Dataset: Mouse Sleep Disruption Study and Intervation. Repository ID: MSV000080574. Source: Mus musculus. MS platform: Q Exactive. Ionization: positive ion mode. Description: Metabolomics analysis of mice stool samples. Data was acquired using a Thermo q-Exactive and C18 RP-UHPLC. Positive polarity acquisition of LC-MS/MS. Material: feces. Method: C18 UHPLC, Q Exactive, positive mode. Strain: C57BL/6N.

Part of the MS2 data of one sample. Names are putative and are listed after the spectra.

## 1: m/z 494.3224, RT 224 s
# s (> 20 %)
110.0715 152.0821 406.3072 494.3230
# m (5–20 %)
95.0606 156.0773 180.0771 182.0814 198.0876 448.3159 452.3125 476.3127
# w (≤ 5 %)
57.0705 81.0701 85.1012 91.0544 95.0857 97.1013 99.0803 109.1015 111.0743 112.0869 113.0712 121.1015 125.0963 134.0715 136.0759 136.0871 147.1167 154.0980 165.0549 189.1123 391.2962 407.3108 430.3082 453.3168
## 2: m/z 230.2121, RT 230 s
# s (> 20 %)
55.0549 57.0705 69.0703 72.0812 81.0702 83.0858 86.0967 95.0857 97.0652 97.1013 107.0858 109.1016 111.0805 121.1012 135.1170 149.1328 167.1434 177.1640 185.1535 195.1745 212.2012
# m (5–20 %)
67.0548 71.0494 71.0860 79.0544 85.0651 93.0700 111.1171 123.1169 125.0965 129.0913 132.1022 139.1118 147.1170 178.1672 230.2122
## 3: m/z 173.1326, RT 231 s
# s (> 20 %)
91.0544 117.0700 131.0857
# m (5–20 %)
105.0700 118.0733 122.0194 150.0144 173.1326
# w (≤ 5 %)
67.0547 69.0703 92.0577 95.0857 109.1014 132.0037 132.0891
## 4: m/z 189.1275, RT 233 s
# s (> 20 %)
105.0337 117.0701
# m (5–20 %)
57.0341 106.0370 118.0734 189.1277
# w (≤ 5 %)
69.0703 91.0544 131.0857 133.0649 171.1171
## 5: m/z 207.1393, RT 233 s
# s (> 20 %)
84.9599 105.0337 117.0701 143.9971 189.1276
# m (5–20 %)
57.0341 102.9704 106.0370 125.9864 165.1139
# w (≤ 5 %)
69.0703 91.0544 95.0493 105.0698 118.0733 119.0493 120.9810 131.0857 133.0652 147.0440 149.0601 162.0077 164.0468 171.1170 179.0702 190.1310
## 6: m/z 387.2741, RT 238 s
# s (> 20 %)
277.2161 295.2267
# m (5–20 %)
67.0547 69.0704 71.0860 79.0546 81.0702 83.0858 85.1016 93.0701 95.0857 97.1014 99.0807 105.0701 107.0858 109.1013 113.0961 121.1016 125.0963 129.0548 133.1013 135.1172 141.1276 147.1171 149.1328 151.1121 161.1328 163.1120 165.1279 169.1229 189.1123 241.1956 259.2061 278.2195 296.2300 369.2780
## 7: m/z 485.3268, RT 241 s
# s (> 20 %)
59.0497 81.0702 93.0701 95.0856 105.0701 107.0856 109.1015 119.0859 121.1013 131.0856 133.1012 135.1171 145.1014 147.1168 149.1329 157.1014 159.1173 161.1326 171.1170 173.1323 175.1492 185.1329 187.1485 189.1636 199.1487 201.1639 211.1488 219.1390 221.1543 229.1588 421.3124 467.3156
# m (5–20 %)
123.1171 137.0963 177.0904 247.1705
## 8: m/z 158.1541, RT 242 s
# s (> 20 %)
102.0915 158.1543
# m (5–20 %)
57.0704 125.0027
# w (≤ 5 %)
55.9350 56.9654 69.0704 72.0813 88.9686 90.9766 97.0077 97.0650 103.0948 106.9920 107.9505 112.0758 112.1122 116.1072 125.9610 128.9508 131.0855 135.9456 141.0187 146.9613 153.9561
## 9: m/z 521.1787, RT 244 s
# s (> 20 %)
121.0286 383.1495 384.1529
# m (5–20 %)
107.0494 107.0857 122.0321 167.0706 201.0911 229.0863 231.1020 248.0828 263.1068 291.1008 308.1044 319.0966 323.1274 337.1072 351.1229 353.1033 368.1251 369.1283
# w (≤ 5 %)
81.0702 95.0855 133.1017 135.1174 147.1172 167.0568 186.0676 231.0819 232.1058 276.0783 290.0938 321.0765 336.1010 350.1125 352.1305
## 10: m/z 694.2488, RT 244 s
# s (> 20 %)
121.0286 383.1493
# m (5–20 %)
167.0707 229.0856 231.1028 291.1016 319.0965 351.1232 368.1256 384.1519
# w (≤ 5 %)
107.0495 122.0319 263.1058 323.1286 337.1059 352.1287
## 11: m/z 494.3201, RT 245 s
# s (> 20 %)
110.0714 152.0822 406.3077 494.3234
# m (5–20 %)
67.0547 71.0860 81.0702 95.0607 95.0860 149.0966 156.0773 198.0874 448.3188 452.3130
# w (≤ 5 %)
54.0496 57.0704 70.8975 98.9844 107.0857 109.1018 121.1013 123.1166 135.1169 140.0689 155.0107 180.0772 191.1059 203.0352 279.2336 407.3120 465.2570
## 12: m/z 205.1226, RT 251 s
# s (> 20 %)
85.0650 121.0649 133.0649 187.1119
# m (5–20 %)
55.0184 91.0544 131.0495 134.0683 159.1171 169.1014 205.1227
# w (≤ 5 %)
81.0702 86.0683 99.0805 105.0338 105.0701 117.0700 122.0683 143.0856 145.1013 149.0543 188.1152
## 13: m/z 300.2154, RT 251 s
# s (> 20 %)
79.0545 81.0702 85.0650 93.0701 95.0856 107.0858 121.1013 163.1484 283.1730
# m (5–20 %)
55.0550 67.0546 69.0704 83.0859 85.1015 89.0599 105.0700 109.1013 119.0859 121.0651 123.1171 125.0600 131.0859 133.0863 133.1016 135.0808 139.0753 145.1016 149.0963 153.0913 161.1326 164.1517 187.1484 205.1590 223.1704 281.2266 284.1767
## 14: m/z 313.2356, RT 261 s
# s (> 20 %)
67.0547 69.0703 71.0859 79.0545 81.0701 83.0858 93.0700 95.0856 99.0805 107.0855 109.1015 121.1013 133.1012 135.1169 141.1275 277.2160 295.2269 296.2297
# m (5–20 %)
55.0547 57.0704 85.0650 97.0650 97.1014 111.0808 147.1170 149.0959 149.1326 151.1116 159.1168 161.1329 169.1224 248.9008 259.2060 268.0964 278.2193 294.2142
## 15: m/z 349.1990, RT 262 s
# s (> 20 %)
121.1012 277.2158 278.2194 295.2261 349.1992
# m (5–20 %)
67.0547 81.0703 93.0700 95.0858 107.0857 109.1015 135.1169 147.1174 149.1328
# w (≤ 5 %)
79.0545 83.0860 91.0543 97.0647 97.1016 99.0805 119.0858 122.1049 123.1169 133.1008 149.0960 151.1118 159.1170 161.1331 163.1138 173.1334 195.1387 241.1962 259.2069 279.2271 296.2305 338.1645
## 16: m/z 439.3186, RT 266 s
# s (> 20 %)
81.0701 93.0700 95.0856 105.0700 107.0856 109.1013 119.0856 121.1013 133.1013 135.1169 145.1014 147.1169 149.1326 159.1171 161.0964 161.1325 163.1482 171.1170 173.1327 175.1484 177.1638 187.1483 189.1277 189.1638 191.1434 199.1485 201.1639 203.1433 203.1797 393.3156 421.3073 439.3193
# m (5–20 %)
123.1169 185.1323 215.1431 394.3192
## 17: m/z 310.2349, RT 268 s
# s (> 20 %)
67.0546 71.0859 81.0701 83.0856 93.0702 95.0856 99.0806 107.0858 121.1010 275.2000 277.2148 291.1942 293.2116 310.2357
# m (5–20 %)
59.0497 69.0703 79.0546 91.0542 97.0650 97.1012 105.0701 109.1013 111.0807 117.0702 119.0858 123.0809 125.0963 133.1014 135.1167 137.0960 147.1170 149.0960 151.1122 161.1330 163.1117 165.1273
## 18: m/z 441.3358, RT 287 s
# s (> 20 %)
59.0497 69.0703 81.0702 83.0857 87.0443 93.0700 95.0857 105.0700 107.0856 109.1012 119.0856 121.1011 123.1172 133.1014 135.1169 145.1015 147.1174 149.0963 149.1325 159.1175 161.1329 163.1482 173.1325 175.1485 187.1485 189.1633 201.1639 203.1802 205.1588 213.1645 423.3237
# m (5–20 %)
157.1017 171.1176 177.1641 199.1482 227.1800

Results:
1 (494.3224): C26H44N3O6+; most likely C26H43N3O6 as [M+H]+. No structure assigned.
Chance of each structure for C26H43N3O6 [M+H]+: 0.17 CC(=O)N(C(=O)CCCCCCCCCCCCCCCCC(=O)O)C(Cc1cnc[nH]1)C(=O)O (in silico) | 0.83 something else
Peaks: 81.0701 = C6H9+ | 95.0606 = C5H7N2+ | 95.0857 = C7H11+ | 97.1013 = C7H13+ | 99.0803 = C6H11O+ | 110.0715 = C5H8N3+ | 113.0712 = C5H9N2O+ | 125.0963 = C8H13O+ | 136.0759 = C8H10NO+ | 136.0871 = C7H10N3+ | 152.0821 = C7H10N3O+ | 154.0980 = C7H12N3O+ | 156.0773 = C6H10N3O2+ | 165.0549 = C9H9O3+ | 180.0771 = C8H10N3O2+ | 182.0814 = C9H12NO3+ | 189.1123 = C9H17O4+ | 198.0876 = C8H12N3O3+ | 391.2962 = C23H39N2O3+ | 406.3072 = C23H40N3O3+ (C3H4O3 lost) | 448.3159 = C25H42N3O4+ (CH2O2 lost) | 452.3125 = C24H42N3O5+ (C2H2O lost) | 476.3127 = C26H42N3O5+ (H2O lost) | 494.3230 = C26H44N3O6+ precursor
2 (230.2121): Ion formula C13H28NO2+; adduct and structure open.
Peaks: 55.0549 = C4H7+ | 57.0705 = C4H9+ | 67.0548 = C5H7+ | 69.0703 = C5H9+ | 71.0494 = C4H7O+ | 71.0860 = C5H11+ | 79.0544 = C6H7+ | 81.0702 = C6H9+ | 83.0858 = C6H11+ | 85.0651 = C5H9O+ | 93.0700 = C7H9+ | 95.0857 = C7H11+ | 97.0652 = C6H9O+ | 97.1013 = C7H13+ | 107.0858 = C8H11+ | 109.1016 = C8H13+ | 111.0805 = C7H11O+ | 111.1171 = C8H15+ | 121.1012 = C9H13+ | 123.1169 = C9H15+ | 125.0965 = C8H13O+ | 129.0913 = C7H13O2+ | 135.1170 = C10H15+ (C3H13NO2 lost) | 149.1328 = C11H17+ (C2H11NO2 lost) | 167.1434 = C11H19O+ (C2H9NO lost) | 177.1640 = C13H21+ (2 H2O + NH3 lost) | 185.1535 = C11H21O2+ (C2H7N lost) | 195.1745 = C13H23O+ (H2O + NH3 lost) | 212.2012 = C13H26NO+ (H2O lost) | 230.2122 = C13H28NO2+ precursor
3 (173.1326): Ion formula C13H17+; adduct and structure open.
Peaks: 91.0544 = C7H7+ (C6H10 lost) | 95.0857 = C7H11+ (C6H6 lost) | 105.0700 = C8H9+ (C5H8 lost) | 117.0700 = C9H9+ (C4H8 lost) | 131.0857 = C10H11+ (C3H6 lost) | 173.1326 = C13H17+ precursor
4 (189.1275): Ion formula C13H17O+; adduct and structure open.
Peaks: 57.0341 = C3H5O+ | 91.0544 = C7H7+ (C6H10O lost) | 105.0337 = C7H5O+ (C6H12 lost) | 117.0701 = C9H9+ (C4H8O lost) | 171.1171 = C13H15+ (H2O lost) | 189.1277 = C13H17O+ precursor
5 (207.1393): C13H19O2+; most likely C13H18O2 as [M+H]+. No structure assigned.
Peaks: 57.0341 = C3H5O+ | 105.0337 = C7H5O+ | 117.0701 = C9H9+ (C4H10O2 lost) | 171.1170 = C13H15+ (2 H2O lost) | 189.1276 = C13H17O+ (H2O lost)
6 (387.2741): C21H39O6+; most likely C21H38O6 as [M+H]+. No structure assigned.
Peaks: 67.0547 = C5H7+ | 69.0704 = C5H9+ | 71.0860 = C5H11+ | 79.0546 = C6H7+ | 81.0702 = C6H9+ | 83.0858 = C6H11+ | 85.1016 = C6H13+ | 93.0701 = C7H9+ | 95.0857 = C7H11+ | 97.1014 = C7H13+ | 99.0807 = C6H11O+ | 105.0701 = C8H9+ | 107.0858 = C8H11+ | 109.1013 = C8H13+ | 113.0961 = C7H13O+ | 121.1016 = C9H13+ | 125.0963 = C8H13O+ | 129.0548 = C6H9O3+ | 133.1013 = C10H13+ | 135.1172 = C10H15+ | 141.1276 = C9H17O+ | 147.1171 = C11H15+ | 149.1328 = C11H17+ | 151.1121 = C10H15O+ | 161.1328 = C12H17+ | 163.1120 = C11H15O+ | 165.1279 = C11H17O+ | 169.1229 = C10H17O2+ | 189.1123 = C9H17O4+ | 241.1956 = C18H25+ | 259.2061 = C18H27O+ | 277.2161 = C18H29O2+ | 295.2267 = C18H31O3+ (C3H8O3 lost)
7 (485.3268): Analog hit: enoxolone | CC1(C(=O)O)CCC2(C)CCC3(C)C(=CC(=O)C4C5(C)CCC(O)C(C)(C)C5CCC43C)C2C1 | [M+H-H2O]+ | delta +31.9898 | +O2. Ion formula C30H45O5+. Probably two more oxygens; the site is not known. The scaffold is a hypothesis.
Peaks: 81.0702 = C6H9+ | 93.0701 = C7H9+ | 95.0856 = C7H11+ | 105.0701 = C8H9+ | 107.0856 = C8H11+ | 109.1015 = C8H13+ | 119.0859 = C9H11+ | 121.1013 = C9H13+ | 123.1171 = C9H15+ | 131.0856 = C10H11+ | 133.1012 = C10H13+ | 135.1171 = C10H15+ | 145.1014 = C11H13+ | 147.1168 = C11H15+ | 149.1329 = C11H17+ | 157.1014 = C12H13+ | 159.1173 = C12H15+ | 161.1326 = C12H17+ | 171.1170 = C13H15+ | 173.1323 = C13H17+ | 175.1492 = C13H19+ | 177.0904 = C11H13O2+ | 185.1329 = C14H17+ | 187.1485 = C14H19+ | 189.1636 = C14H21+ | 199.1487 = C15H19+ | 201.1639 = C15H21+ | 219.1390 = C14H19O2+ | 221.1543 = C14H21O2+ | 467.3156 = C30H43O4+ (H2O lost)
8 (158.1541): Ion formula C9H20NO+; adduct and structure open.
Peaks: 57.0704 = C4H9+ | 72.0813 = C4H10N+ (C5H10O lost) | 102.0915 = C5H12NO+ (C4H8 lost) | 112.1122 = C7H14N+ (C2H6O lost) | 158.1543 = C9H20NO+ precursor
9 (521.1787): Ion formula C29H29O9+; adduct and structure open.
Peaks: 107.0494 = C7H7O+ | 107.0857 = C8H11+ | 121.0286 = C7H5O2+ | 167.0706 = C9H11O3+ | 201.0911 = C13H13O2+ | 229.0863 = C14H13O3+ | 231.1020 = C14H15O3+ | 263.1068 = C18H15O2+ | 291.1008 = C19H15O3+ | 319.0966 = C20H15O4+ | 323.1274 = C20H19O4+ | 337.1072 = C20H17O5+ | 351.1229 = C21H19O5+ | 353.1033 = C20H17O6+ | 368.1251 = C21H20O6+• | 383.1495 = C22H23O6+
10 (694.2488): C36H40NO13+; most likely C36H36O13 as [M+NH4]+. No structure assigned.
Peaks: 121.0286 = C7H5O2+ | 167.0707 = C9H11O3+ | 229.0856 = C14H13O3+ | 231.1028 = C14H15O3+ | 291.1016 = C19H15O3+ | 319.0965 = C20H15O4+ | 351.1232 = C21H19O5+ | 383.1493 = C22H23O6+
11 (494.3201): C26H44N3O6+; most likely C26H43N3O6 as [M+H]+. No structure assigned.
Chance of each structure for C26H43N3O6 [M+H]+: 0.17 CC(=O)N(C(=O)CCCCCCCCCCCCCCCCC(=O)O)C(Cc1cnc[nH]1)C(=O)O (in silico) | 0.83 something else
Peaks: 57.0704 = C4H9+ | 67.0547 = C5H7+ | 71.0860 = C5H11+ | 81.0702 = C6H9+ | 95.0607 = C5H7N2+ | 95.0860 = C7H11+ | 107.0857 = C8H11+ | 109.1018 = C8H13+ | 110.0714 = C5H8N3+ | 121.1013 = C9H13+ | 123.1166 = C9H15+ | 135.1169 = C10H15+ | 149.0966 = C10H13O+ | 152.0822 = C7H10N3O+ | 156.0773 = C6H10N3O2+ | 180.0772 = C8H10N3O2+ | 198.0874 = C8H12N3O3+ | 203.0352 = C11H7O4+ | 279.2336 = C18H31O2+ | 406.3077 = C23H40N3O3+ (C3H4O3 lost) | 448.3188 = C25H42N3O4+ (CH2O2 lost) | 452.3130 = C24H42N3O5+ (C2H2O lost) | 494.3234 = C26H44N3O6+ precursor
12 (205.1226): Ion formula C13H17O2+; adduct and structure open.
Peaks: 55.0184 = C3H3O+ | 81.0702 = C6H9+ | 85.0650 = C5H9O+ | 91.0544 = C7H7+ | 105.0701 = C8H9+ | 121.0649 = C8H9O+ (C5H8O lost) | 131.0495 = C9H7O+ (C4H10O lost) | 133.0649 = C9H9O+ (C4H8O lost) | 143.0856 = C11H11+ (C2H6O2 lost) | 159.1171 = C12H15+ (CH2O2 lost) | 169.1014 = C13H13+ (2 H2O lost) | 187.1119 = C13H15O+ (H2O lost) | 205.1227 = C13H17O2+ precursor
13 (300.2154): C16H30NO4+; most likely C16H26O4 as [M+NH4]+. No structure assigned.
Peaks: 55.0550 = C4H7+ | 67.0546 = C5H7+ | 69.0704 = C5H9+ | 79.0545 = C6H7+ | 81.0702 = C6H9+ | 83.0859 = C6H11+ | 85.0650 = C5H9O+ | 85.1015 = C6H13+ | 93.0701 = C7H9+ | 95.0856 = C7H11+ | 105.0700 = C8H9+ | 107.0858 = C8H11+ | 109.1013 = C8H13+ | 119.0859 = C9H11+ | 121.0651 = C8H9O+ | 121.1013 = C9H13+ | 123.1171 = C9H15+ | 125.0600 = C7H9O2+ | 131.0859 = C10H11+ | 133.1016 = C10H13+ | 135.0808 = C9H11O+ | 139.0753 = C8H11O2+ | 145.1016 = C11H13+ | 149.0963 = C10H13O+ | 153.0913 = C9H13O2+ | 161.1326 = C12H17+ | 163.1484 = C12H19+ | 187.1484 = C14H19+ | 205.1590 = C14H21O+ (C2H9NO3 lost) | 223.1704 = C14H23O2+ (C2H7NO2 lost)
14 (313.2356): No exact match. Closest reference: 8-hydroxy-8-(3-octyloxiran-2-yl)octanoic acid, CCCCCCCCC1OC1C(O)CCCCCCC(=O)O ([M+H-H2O]+ 297.2424), shifted by +15.9949 (+O). That gives C18H33O4+. Most simply an extra oxygen (hydroxylated or oxidized form), position undetermined. The formula is firmer than the structure.
Peaks: 55.0547 = C4H7+ | 57.0704 = C4H9+ | 67.0547 = C5H7+ | 69.0703 = C5H9+ | 71.0859 = C5H11+ | 79.0545 = C6H7+ | 81.0701 = C6H9+ | 83.0858 = C6H11+ | 85.0650 = C5H9O+ | 93.0700 = C7H9+ | 95.0856 = C7H11+ | 97.0650 = C6H9O+ | 97.1014 = C7H13+ | 99.0805 = C6H11O+ | 107.0855 = C8H11+ | 109.1015 = C8H13+ | 111.0808 = C7H11O+ | 121.1013 = C9H13+ | 135.1169 = C10H15+ | 141.1275 = C9H17O+ | 147.1170 = C11H15+ | 149.0959 = C10H13O+ | 149.1326 = C11H17+ | 151.1116 = C10H15O+ | 159.1168 = C12H15+ | 161.1329 = C12H17+ | 259.2060 = C18H27O+ (3 H2O lost) | 277.2160 = C18H29O2+ (2 H2O lost) | 295.2269 = C18H31O3+ (H2O lost)
15 (349.1990): C18H30NaO5+; most likely C18H30O5 as [M+Na]+. No structure assigned.
Peaks: 67.0547 = C5H7+ | 81.0703 = C6H9+ | 93.0700 = C7H9+ | 95.0858 = C7H11+ | 107.0857 = C8H11+ | 109.1015 = C8H13+ | 121.1012 = C9H13+ | 135.1169 = C10H15+ | 147.1174 = C11H15+ | 149.1328 = C11H17+ | 349.1992 = C18H30NaO5+ precursor
16 (439.3186): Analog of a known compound (CC(=CCCC(C)C1CCC2(C)C3=CCC4C(C)(C)C(=O)CCC4(C)C3CCC12C)C(=O)O); mass difference -16.0313, -CH4. Formula C29H42O3, [M+H]+. The scaffold is a hypothesis.
Peaks: 81.0701 = C6H9+ | 93.0700 = C7H9+ | 95.0856 = C7H11+ | 105.0700 = C8H9+ | 107.0856 = C8H11+ | 109.1013 = C8H13+ | 119.0856 = C9H11+ | 121.1013 = C9H13+ | 123.1169 = C9H15+ | 133.1013 = C10H13+ | 135.1169 = C10H15+ | 145.1014 = C11H13+ | 147.1169 = C11H15+ | 149.1326 = C11H17+ | 159.1171 = C12H15+ | 161.0964 = C11H13O+ | 161.1325 = C12H17+ | 163.1482 = C12H19+ | 171.1170 = C13H15+ | 173.1327 = C13H17+ | 175.1484 = C13H19+ | 185.1323 = C14H17+ | 187.1483 = C14H19+ | 189.1277 = C13H17O+ | 189.1638 = C14H21+ | 191.1434 = C13H19O+ | 199.1485 = C15H19+ | 201.1639 = C15H21+ | 203.1797 = C15H23+ | 439.3193 = C29H43O3+ precursor
17 (310.2349): C16H33NNaO3+; most likely C16H33NO3 as [M+Na]+. No structure assigned. This ion alone may not settle the call.
Peaks: 59.0497 = C3H7O+ | 67.0546 = C5H7+ | 69.0703 = C5H9+ | 71.0859 = C5H11+ | 79.0546 = C6H7+ | 81.0701 = C6H9+ | 83.0856 = C6H11+ | 91.0542 = C7H7+ | 93.0702 = C7H9+ | 95.0856 = C7H11+ | 97.0650 = C6H9O+ | 97.1012 = C7H13+ | 99.0806 = C6H11O+ | 105.0701 = C8H9+ | 107.0858 = C8H11+ | 109.1013 = C8H13+ | 111.0807 = C7H11O+ | 117.0702 = C9H9+ | 119.0858 = C9H11+ | 121.1010 = C9H13+ | 123.0809 = C8H11O+ | 125.0963 = C8H13O+ | 133.1014 = C10H13+ | 135.1167 = C10H15+ | 137.0960 = C9H13O+ | 147.1170 = C11H15+ | 149.0960 = C10H13O+ | 151.1122 = C10H15O+ | 161.1330 = C12H17+ | 163.1117 = C11H15O+ | 165.1273 = C11H17O+ | 310.2357 = C16H33NNaO3+ precursor
18 (441.3358): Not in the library, but it fragments like Enoxolone (CC1(C(=O)O)CCC2(C)CCC3(C)C(=C2C1)CC(=O)C1C2(C)CCC(O)C(C)(C)C2CCC13C) offset by -30.0106 = -CH2O. That gives C29H44O3 ([M+H]+). The link is tentative.
Peaks: 69.0703 = C5H9+ | 81.0702 = C6H9+ | 93.0700 = C7H9+ | 95.0857 = C7H11+ | 105.0700 = C8H9+ | 107.0856 = C8H11+ | 109.1012 = C8H13+ | 119.0856 = C9H11+ | 121.1011 = C9H13+ | 123.1172 = C9H15+ | 133.1014 = C10H13+ | 135.1169 = C10H15+ | 145.1015 = C11H13+ | 147.1174 = C11H15+ | 149.0963 = C10H13O+ | 149.1325 = C11H17+ | 157.1017 = C12H13+ | 159.1175 = C12H15+ | 161.1329 = C12H17+ | 163.1482 = C12H19+ | 171.1176 = C13H15+ | 173.1325 = C13H17+ | 175.1485 = C13H19+ | 177.1641 = C13H21+ | 187.1485 = C14H19+ | 189.1633 = C14H21+ | 199.1482 = C15H19+ | 205.1588 = C14H21O+
